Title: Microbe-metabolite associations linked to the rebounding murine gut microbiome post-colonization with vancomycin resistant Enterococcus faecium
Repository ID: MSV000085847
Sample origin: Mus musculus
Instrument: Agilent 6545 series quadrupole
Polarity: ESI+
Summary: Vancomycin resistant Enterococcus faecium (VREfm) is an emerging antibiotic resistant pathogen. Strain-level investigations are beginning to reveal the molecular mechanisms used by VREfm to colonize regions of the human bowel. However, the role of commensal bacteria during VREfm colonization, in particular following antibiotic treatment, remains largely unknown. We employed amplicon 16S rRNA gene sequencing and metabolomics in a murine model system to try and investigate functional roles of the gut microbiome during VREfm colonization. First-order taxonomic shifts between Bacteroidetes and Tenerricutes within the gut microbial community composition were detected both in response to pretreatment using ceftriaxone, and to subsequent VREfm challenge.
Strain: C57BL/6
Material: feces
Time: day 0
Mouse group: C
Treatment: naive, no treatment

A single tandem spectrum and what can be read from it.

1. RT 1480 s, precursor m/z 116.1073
strong (>30%): 42.0334 [C2H4N+ loss of C4H10O] 41.0381 [C3H5+ loss of C3H9NO] 70.0643 [C4H8N+ loss of C2H6O]
medium (5-30%): 82.0640 [C5H8N+ loss of CH6O] 56.0494 [C3H6N+ loss of C3H8O] 68.0490 [C4H6N+ loss of C2H8O] 79.0534 77.0379 53.0374 43.0166 66.0448 81.0710
weak (<5%): 44.0488 [C2H6N+ loss of C4H8O] 83.0717
Interpretation: The ion is C6H14NO+. Estimated probability 1.00.
